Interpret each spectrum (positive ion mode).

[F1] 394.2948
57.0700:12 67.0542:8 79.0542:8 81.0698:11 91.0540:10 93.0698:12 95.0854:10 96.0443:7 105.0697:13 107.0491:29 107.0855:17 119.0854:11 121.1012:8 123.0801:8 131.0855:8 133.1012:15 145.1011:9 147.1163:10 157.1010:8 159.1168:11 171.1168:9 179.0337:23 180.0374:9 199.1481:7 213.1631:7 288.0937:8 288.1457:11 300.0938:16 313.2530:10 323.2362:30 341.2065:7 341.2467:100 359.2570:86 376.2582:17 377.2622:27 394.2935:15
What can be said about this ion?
C23H40NO4+; most likely C23H36O4 as [M+NH4]+. No structure assigned. Likely class: Steroids and steroid derivatives. Estimated probability 0.94. Observed at 6.5 min.
Peak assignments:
- 57.0700 C4H9+
- 67.0542 C5H7+
- 79.0542 C6H7+
- 81.0698 C6H9+
- 91.0540 C7H7+
- 93.0698 C7H9+
- 95.0854 C7H11+
- 105.0697 C8H9+
- 107.0491 C7H7O+
- 107.0855 C8H11+
- 119.0854 C9H11+
- 121.1012 C9H13+
- 123.0801 C8H11O+
- 131.0855 C10H11+
- 133.1012 C10H13+
- 145.1011 C11H13+
- 147.1163 C11H15+
- 157.1010 C12H13+
- 159.1168 C12H15+
- 171.1168 C13H15+
- 179.0337 C9H7O4+
- 199.1481 C15H19+
- 213.1631 C16H21+
- 313.2530 C22H33O+
- 323.2362 C23H31O+
- 341.2467 C23H33O2+
- 359.2570 C23H35O3+
- 394.2935 C23H40NO4+ precursor
Possible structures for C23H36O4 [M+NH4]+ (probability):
- Nor-3k, 7a-COOH, CC(CC(=O)O)C1CCC2C3C(O)CC4CC(=O)CCC4(C)C3CCC12C: 0.09
- CC(CC(=O)O)C1CCC2C3CC(O)C4CC(=O)CCC4(C)C3CCC12C: 0.08
- something else: 0.83

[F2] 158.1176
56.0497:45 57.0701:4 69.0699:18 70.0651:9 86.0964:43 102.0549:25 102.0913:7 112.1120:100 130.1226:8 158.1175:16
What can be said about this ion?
C8H16NO2+; most likely C8H15NO2 as [M+H]+. No structure assigned. Likely class: Carboxylic acids and derivatives. Estimated probability 0.87. Observed at 6.5 min.
Peak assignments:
- 56.0497 C3H6N+
- 57.0701 C4H9+
- 69.0699 C5H9+
- 70.0651 C4H8N+
- 86.0964 C5H12N+
- 102.0549 C4H8NO2+
- 102.0913 C5H12NO+
- 112.1120 C7H14N+
- 130.1226 C7H16NO+
- 158.1175 C8H16NO2+ precursor
Possible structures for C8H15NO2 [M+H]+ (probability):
- 2-(ethenylamino)-4-methylpentanoic acid, C=CNC(CC(C)C)C(=O)O: 0.13
- 2-methyl-4-(2-methylpropyl)-1,3-oxazolidin-5-one, CC(C)CC1NC(C)OC1=O: 0.04
- something else: 0.83

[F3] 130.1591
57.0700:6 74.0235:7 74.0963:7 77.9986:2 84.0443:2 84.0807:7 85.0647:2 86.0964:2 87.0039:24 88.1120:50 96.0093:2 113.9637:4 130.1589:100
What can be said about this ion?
Ion formula C8H20N+; adduct and structure open. Likely class: Organonitrogen compounds. Estimated probability 1.00. Observed at 6.6 min.
Peak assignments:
- 57.0700 C4H9+
- 74.0963 C4H12N+
- 86.0964 C5H12N+
- 88.1120 C5H14N+
- 130.1589 C8H20N+ precursor

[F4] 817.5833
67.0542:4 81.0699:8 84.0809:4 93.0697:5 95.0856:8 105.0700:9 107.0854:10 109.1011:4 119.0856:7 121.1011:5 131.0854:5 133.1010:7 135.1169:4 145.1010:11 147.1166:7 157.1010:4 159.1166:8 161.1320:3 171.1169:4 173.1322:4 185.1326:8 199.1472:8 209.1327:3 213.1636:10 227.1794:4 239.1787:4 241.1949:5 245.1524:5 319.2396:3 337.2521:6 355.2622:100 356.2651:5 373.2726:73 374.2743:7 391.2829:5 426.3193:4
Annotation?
Ion formula C48H81O10+; adduct and structure open. Likely class: Steroids and steroid derivatives. Estimated probability 1.00. Observed at 6.6 min.
Peak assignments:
- 81.0699 C6H9+
- 93.0697 C7H9+
- 95.0856 C7H11+
- 105.0700 C8H9+
- 107.0854 C8H11+
- 109.1011 C8H13+
- 119.0856 C9H11+
- 121.1011 C9H13+
- 131.0854 C10H11+
- 133.1010 C10H13+
- 135.1169 C10H15+
- 145.1010 C11H13+
- 147.1166 C11H15+
- 157.1010 C12H13+
- 159.1166 C12H15+
- 171.1169 C13H15+
- 173.1322 C13H17+
- 185.1326 C14H17+
- 199.1472 C15H19+
- 213.1636 C16H21+
- 239.1787 C18H23+
- 241.1949 C18H25+
- 245.1524 C16H21O2+
- 337.2521 C24H33O+
- 355.2622 C24H35O2+
- 373.2726 C24H37O3+
- 391.2829 C24H39O4+
Possible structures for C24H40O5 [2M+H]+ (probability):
- cholic acid, CC(CCC(=O)O)C1CCC2C3C(O)CC4CC(O)CCC4(C)C3CC(O)C12C: 0.30
- something else: 0.70

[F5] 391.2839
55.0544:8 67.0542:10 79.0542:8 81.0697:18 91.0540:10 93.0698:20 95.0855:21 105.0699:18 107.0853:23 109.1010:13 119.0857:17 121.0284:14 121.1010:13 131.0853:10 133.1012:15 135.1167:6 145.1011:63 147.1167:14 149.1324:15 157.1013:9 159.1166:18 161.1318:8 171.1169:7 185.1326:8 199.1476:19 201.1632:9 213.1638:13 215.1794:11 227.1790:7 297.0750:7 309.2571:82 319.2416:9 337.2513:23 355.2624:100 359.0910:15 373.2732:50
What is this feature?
Ion formula C24H39O4+; adduct and structure open. Likely class: Steroids and steroid derivatives. Estimated probability 1.00. Observed at 6.6 min.
Peak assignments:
- 55.0544 C4H7+
- 67.0542 C5H7+
- 79.0542 C6H7+
- 81.0697 C6H9+
- 91.0540 C7H7+
- 93.0698 C7H9+
- 95.0855 C7H11+
- 105.0699 C8H9+
- 107.0853 C8H11+
- 109.1010 C8H13+
- 119.0857 C9H11+
- 121.0284 C7H5O2+
- 121.1010 C9H13+
- 131.0853 C10H11+
- 133.1012 C10H13+
- 135.1167 C10H15+
- 145.1011 C11H13+
- 147.1167 C11H15+
- 149.1324 C11H17+
- 157.1013 C12H13+
- 159.1166 C12H15+
- 161.1318 C12H17+
- 171.1169 C13H15+
- 185.1326 C14H17+
- 199.1476 C15H19+
- 201.1632 C15H21+
- 213.1638 C16H21+
- 215.1794 C16H23+
- 227.1790 C17H23+
- 309.2571 C23H33+
- 319.2416 C24H31+
- 337.2513 C24H33O+
- 355.2624 C24H35O2+
- 373.2732 C24H37O3+

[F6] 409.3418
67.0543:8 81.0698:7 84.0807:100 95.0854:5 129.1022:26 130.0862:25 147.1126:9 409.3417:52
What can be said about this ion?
C24H45N2O3+; most likely C24H44N2O3 as [M+H]+. No structure assigned. Likely class: Carboxylic acids and derivatives. Estimated probability 0.97. Observed at 6.6 min.
Peak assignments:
- 67.0543 C5H7+
- 81.0698 C6H9+
- 84.0807 C5H10N+
- 95.0854 C7H11+
- 129.1022 C6H13N2O+
- 130.0862 C6H12NO2+
- 147.1126 C6H15N2O2+
- 409.3417 C24H45N2O3+ precursor

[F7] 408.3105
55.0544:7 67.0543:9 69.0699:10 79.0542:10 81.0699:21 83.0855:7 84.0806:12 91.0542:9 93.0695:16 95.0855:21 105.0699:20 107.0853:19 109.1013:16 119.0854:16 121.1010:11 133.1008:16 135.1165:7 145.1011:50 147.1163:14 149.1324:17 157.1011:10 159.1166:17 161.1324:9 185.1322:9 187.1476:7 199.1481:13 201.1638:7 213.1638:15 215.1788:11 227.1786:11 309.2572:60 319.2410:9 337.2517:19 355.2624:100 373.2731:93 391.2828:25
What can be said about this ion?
Ion formula C24H42NO4+; adduct and structure open. Likely class: Steroids and steroid derivatives. Estimated probability 1.00. Observed at 6.6 min.
Peak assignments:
- 55.0544 C4H7+
- 67.0543 C5H7+
- 69.0699 C5H9+
- 79.0542 C6H7+
- 81.0699 C6H9+
- 83.0855 C6H11+
- 91.0542 C7H7+
- 93.0695 C7H9+
- 95.0855 C7H11+
- 105.0699 C8H9+
- 107.0853 C8H11+
- 109.1013 C8H13+
- 119.0854 C9H11+
- 121.1010 C9H13+
- 133.1008 C10H13+
- 135.1165 C10H15+
- 145.1011 C11H13+
- 147.1163 C11H15+
- 149.1324 C11H17+
- 157.1011 C12H13+
- 159.1166 C12H15+
- 161.1324 C12H17+
- 185.1322 C14H17+
- 187.1476 C14H19+
- 199.1481 C15H19+
- 201.1638 C15H21+
- 213.1638 C16H21+
- 215.1788 C16H23+
- 309.2572 C23H33+
- 319.2410 C24H31+
- 337.2517 C24H33O+
- 355.2624 C24H35O2+
- 373.2731 C24H37O3+
- 391.2828 C24H39O4+

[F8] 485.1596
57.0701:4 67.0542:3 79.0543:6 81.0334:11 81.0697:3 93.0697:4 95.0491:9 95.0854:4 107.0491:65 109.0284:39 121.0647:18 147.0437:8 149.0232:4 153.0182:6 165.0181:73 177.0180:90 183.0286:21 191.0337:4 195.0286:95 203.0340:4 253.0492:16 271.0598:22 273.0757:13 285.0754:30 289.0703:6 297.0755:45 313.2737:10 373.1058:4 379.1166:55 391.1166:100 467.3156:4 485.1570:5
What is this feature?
C29H25O7+; most likely C29H24O7 as [M+H]+. No structure assigned. Likely class: Diarylheptanoids. Estimated probability 0.99. Observed at 6.6 min.
Peak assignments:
- 79.0543 C6H7+
- 81.0334 C5H5O+
- 95.0491 C6H7O+
- 95.0854 C7H11+
- 107.0491 C7H7O+
- 109.0284 C6H5O2+
- 121.0647 C8H9O+
- 147.0437 C9H7O2+
- 149.0232 C8H5O3+
- 153.0182 C7H5O4+
- 165.0181 C8H5O4+
- 177.0180 C9H5O4+
- 183.0286 C8H7O5+
- 195.0286 C9H7O5+
- 203.0340 C11H7O4+
- 253.0492 C15H9O4+
- 271.0598 C15H11O5+
- 273.0757 C15H13O5+
- 285.0754 C16H13O5+
- 289.0703 C15H13O6+
- 297.0755 C17H13O5+
- 379.1166 C22H19O6+
- 391.1166 C23H19O6+
- 485.1570 C29H25O7+ precursor

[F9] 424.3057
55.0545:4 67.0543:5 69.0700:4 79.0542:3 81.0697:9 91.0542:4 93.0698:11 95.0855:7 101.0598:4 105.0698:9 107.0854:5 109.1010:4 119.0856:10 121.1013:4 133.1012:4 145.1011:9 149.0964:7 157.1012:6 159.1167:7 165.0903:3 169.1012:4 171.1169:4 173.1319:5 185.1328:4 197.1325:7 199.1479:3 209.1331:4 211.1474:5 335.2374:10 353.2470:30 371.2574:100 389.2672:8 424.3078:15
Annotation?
Tentative: 3-Dehydrocholic acid (C24H38O5, [M+NH4]+), CC(CCC(=O)O)C1CCC2C3C(O)CC4CC(=O)CCC4(C)C3CC(O)C12C, or a close isomer. Belongs to Lipids and lipid-like molecules / Steroids and steroid derivatives. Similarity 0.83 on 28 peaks. Observed at 6.6 min.
Peak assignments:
- 55.0545 C4H7+
- 67.0543 C5H7+
- 79.0542 C6H7+
- 81.0697 C6H9+
- 93.0698 C7H9+
- 95.0855 C7H11+
- 105.0698 C8H9+
- 107.0854 C8H11+
- 119.0856 C9H11+
- 121.1013 C9H13+
- 133.1012 C10H13+
- 145.1011 C11H13+
- 157.1012 C12H13+
- 159.1167 C12H15+
- 169.1012 C13H13+
- 171.1169 C13H15+
- 173.1319 C13H17+
- 185.1328 C14H17+
- 197.1325 C15H17+
- 199.1479 C15H19+
- 211.1474 C16H19+
- 335.2374 C24H31O+
- 353.2470 C24H33O2+
- 371.2574 C24H35O3+
- 424.3078 C24H42NO5+ precursor

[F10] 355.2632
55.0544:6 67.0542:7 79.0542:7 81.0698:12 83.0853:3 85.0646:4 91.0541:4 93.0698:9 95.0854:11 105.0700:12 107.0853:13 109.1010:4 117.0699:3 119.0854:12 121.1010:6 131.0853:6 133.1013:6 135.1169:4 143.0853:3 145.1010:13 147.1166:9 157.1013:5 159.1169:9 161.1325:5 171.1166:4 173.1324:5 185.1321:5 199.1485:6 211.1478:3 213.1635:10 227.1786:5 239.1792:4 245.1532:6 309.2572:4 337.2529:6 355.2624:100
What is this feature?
The ion is best explained as C24H35O2+. Possibly an in-source product of F4. Observed at 6.6 min.
Peak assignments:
- 55.0544 C4H7+
- 67.0542 C5H7+
- 79.0542 C6H7+
- 81.0698 C6H9+
- 83.0853 C6H11+
- 85.0646 C5H9O+
- 91.0541 C7H7+
- 93.0698 C7H9+
- 95.0854 C7H11+
- 105.0700 C8H9+
- 107.0853 C8H11+
- 109.1010 C8H13+
- 117.0699 C9H9+
- 119.0854 C9H11+
- 121.1010 C9H13+
- 131.0853 C10H11+
- 133.1013 C10H13+
- 135.1169 C10H15+
- 143.0853 C11H11+
- 145.1010 C11H13+
- 147.1166 C11H15+
- 157.1013 C12H13+
- 159.1169 C12H15+
- 161.1325 C12H17+
- 171.1166 C13H15+
- 173.1324 C13H17+
- 185.1321 C14H17+
- 199.1485 C15H19+
- 211.1478 C16H19+
- 213.1635 C16H21+
- 227.1786 C17H23+
- 239.1792 C18H23+
- 245.1532 C16H21O2+
- 309.2572 C23H33+
- 337.2529 C24H33O+
- 355.2624 C24H35O2+ precursor

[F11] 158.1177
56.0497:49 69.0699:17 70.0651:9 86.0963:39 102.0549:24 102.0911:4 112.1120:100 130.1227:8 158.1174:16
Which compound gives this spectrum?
C8H16NO2+; most likely C8H15NO2 as [M+H]+. No structure assigned. Likely class: Carboxylic acids and derivatives. Estimated probability 0.87. Observed at 6.6 min.
Peak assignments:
- 56.0497 C3H6N+
- 69.0699 C5H9+
- 70.0651 C4H8N+
- 86.0963 C5H12N+
- 102.0549 C4H8NO2+
- 112.1120 C7H14N+
- 130.1227 C7H16NO+
- 158.1174 C8H16NO2+ precursor
Possible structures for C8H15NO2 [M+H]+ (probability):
- 2-(ethenylamino)-4-methylpentanoic acid, C=CNC(CC(C)C)C(=O)O: 0.13
- 2-methyl-4-(2-methylpropyl)-1,3-oxazolidin-5-one, CC(C)CC1NC(C)OC1=O: 0.04
- something else: 0.83

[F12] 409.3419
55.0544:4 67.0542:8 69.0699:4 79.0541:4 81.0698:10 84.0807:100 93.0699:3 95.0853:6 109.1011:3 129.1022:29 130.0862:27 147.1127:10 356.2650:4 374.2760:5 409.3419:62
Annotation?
C24H45N2O3+; most likely C24H44N2O3 as [M+H]+. No structure assigned. Likely class: Carboxylic acids and derivatives. Estimated probability 0.96. Observed at 6.6 min.
Peak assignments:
- 67.0542 C5H7+
- 81.0698 C6H9+
- 84.0807 C5H10N+
- 95.0853 C7H11+
- 129.1022 C6H13N2O+
- 130.0862 C6H12NO2+
- 147.1127 C6H15N2O2+
- 409.3419 C24H45N2O3+ precursor

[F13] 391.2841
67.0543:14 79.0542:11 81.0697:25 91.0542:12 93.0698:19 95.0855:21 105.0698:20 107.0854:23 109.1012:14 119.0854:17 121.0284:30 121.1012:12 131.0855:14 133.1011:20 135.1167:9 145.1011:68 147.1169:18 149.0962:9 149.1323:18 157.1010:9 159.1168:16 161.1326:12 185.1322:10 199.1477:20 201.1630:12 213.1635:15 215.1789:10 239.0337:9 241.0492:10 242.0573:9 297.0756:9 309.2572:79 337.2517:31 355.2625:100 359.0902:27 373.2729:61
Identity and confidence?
Ion formula C24H39O4+; adduct and structure open. Likely class: Steroids and steroid derivatives. Estimated probability 1.00. Observed at 6.6 min.
Peak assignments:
- 67.0543 C5H7+
- 79.0542 C6H7+
- 81.0697 C6H9+
- 91.0542 C7H7+
- 93.0698 C7H9+
- 95.0855 C7H11+
- 105.0698 C8H9+
- 107.0854 C8H11+
- 109.1012 C8H13+
- 119.0854 C9H11+
- 121.0284 C7H5O2+
- 121.1012 C9H13+
- 131.0855 C10H11+
- 133.1011 C10H13+
- 135.1167 C10H15+
- 145.1011 C11H13+
- 147.1169 C11H15+
- 149.0962 C10H13O+
- 149.1323 C11H17+
- 157.1010 C12H13+
- 159.1168 C12H15+
- 161.1326 C12H17+
- 185.1322 C14H17+
- 199.1477 C15H19+
- 201.1630 C15H21+
- 213.1635 C16H21+
- 215.1789 C16H23+
- 309.2572 C23H33+
- 337.2517 C24H33O+
- 355.2625 C24H35O2+
- 373.2729 C24H37O3+

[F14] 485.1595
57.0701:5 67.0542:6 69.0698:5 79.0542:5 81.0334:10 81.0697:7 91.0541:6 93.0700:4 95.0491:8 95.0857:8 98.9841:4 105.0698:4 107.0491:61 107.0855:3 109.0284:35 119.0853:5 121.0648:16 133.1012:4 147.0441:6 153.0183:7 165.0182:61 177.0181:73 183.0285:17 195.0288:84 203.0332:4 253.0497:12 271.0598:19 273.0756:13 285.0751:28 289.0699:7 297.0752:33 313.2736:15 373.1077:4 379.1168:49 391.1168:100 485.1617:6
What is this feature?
C29H25O7+; most likely C29H24O7 as [M+H]+. No structure assigned. Likely class: Diarylheptanoids. Estimated probability 0.99. Observed at 6.6 min.
Peak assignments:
- 57.0701 C4H9+
- 67.0542 C5H7+
- 69.0698 C5H9+
- 79.0542 C6H7+
- 81.0334 C5H5O+
- 81.0697 C6H9+
- 91.0541 C7H7+
- 95.0491 C6H7O+
- 95.0857 C7H11+
- 105.0698 C8H9+
- 107.0491 C7H7O+
- 109.0284 C6H5O2+
- 119.0853 C9H11+
- 121.0648 C8H9O+
- 147.0441 C9H7O2+
- 153.0183 C7H5O4+
- 165.0182 C8H5O4+
- 177.0181 C9H5O4+
- 183.0285 C8H7O5+
- 195.0288 C9H7O5+
- 253.0497 C15H9O4+
- 271.0598 C15H11O5+
- 273.0756 C15H13O5+
- 285.0751 C16H13O5+
- 289.0699 C15H13O6+
- 297.0752 C17H13O5+
- 373.1077 C23H17O5+
- 379.1168 C22H19O6+
- 391.1168 C23H19O6+
- 485.1617 C29H25O7+ precursor

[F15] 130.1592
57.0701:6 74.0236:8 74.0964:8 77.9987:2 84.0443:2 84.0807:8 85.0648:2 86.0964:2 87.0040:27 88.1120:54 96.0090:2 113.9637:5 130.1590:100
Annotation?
Ion formula C8H20N+; adduct and structure open. Likely class: Organonitrogen compounds. Estimated probability 1.00. Observed at 6.6 min.
Peak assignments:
- 57.0701 C4H9+
- 74.0964 C4H12N+
- 88.1120 C5H14N+
- 130.1590 C8H20N+ precursor

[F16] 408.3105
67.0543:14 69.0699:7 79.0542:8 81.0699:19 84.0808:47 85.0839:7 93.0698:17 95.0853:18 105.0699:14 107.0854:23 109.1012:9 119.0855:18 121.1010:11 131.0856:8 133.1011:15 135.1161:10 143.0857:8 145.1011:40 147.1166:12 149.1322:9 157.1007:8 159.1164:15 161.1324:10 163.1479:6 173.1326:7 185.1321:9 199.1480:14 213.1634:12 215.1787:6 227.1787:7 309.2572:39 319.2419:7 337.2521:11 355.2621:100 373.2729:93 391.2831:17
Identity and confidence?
Ion formula C24H42NO4+; adduct and structure open. Likely class: Steroids and steroid derivatives. Estimated probability 1.00. Observed at 6.6 min.
Peak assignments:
- 67.0543 C5H7+
- 69.0699 C5H9+
- 79.0542 C6H7+
- 81.0699 C6H9+
- 93.0698 C7H9+
- 95.0853 C7H11+
- 105.0699 C8H9+
- 107.0854 C8H11+
- 109.1012 C8H13+
- 119.0855 C9H11+
- 121.1010 C9H13+
- 131.0856 C10H11+
- 133.1011 C10H13+
- 135.1161 C10H15+
- 143.0857 C11H11+
- 145.1011 C11H13+
- 147.1166 C11H15+
- 149.1322 C11H17+
- 157.1007 C12H13+
- 159.1164 C12H15+
- 161.1324 C12H17+
- 163.1479 C12H19+
- 173.1326 C13H17+
- 185.1321 C14H17+
- 199.1480 C15H19+
- 213.1634 C16H21+
- 215.1787 C16H23+
- 309.2572 C23H33+
- 319.2419 C24H31+
- 337.2521 C24H33O+
- 355.2621 C24H35O2+
- 373.2729 C24H37O3+
- 391.2831 C24H39O4+

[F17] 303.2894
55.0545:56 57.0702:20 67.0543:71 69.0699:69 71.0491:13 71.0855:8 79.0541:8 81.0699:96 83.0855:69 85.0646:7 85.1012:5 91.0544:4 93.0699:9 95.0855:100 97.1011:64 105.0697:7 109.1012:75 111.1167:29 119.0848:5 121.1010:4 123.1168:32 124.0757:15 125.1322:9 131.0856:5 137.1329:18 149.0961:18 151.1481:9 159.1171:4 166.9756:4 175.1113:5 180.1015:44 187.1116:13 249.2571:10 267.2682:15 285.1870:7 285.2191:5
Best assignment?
Level 3: related to the [M+H-H2O]+ ion of 9,10-Dihydroxystearic acid, CCCCCCCCC(O)C(O)CCCCCCCC(=O)O, with +H4 (+4.0313 Da). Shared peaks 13, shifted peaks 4. Ion formula C18H39O3+. Treat the relationship as a lead only. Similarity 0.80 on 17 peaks. Observed at 6.7 min.
Peak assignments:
- 55.0545 C4H7+
- 57.0702 C4H9+
- 67.0543 C5H7+
- 69.0699 C5H9+
- 71.0855 C5H11+
- 81.0699 C6H9+
- 83.0855 C6H11+
- 85.1012 C6H13+
- 95.0855 C7H11+
- 97.1011 C7H13+
- 109.1012 C8H13+
- 111.1167 C8H15+
- 123.1168 C9H15+
- 137.1329 C10H17+
- 151.1481 C11H19+
- 249.2571 C18H33+
- 267.2682 C18H35O+

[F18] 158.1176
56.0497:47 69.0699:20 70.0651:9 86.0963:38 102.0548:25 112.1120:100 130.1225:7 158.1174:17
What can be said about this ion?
C8H16NO2+; most likely C8H15NO2 as [M+H]+. No structure assigned. Likely class: Carboxylic acids and derivatives. Estimated probability 0.87. Observed at 6.7 min.
Peak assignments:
- 56.0497 C3H6N+
- 69.0699 C5H9+
- 70.0651 C4H8N+
- 86.0963 C5H12N+
- 102.0548 C4H8NO2+
- 112.1120 C7H14N+
- 130.1225 C7H16NO+
- 158.1174 C8H16NO2+ precursor
Possible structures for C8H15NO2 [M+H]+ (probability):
- 2-(ethenylamino)-4-methylpentanoic acid, C=CNC(CC(C)C)C(=O)O: 0.13
- 2-methyl-4-(2-methylpropyl)-1,3-oxazolidin-5-one, CC(C)CC1NC(C)OC1=O: 0.04
- something else: 0.83

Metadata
Sample origin: Mus musculus
MS platform: Q Exactive
Data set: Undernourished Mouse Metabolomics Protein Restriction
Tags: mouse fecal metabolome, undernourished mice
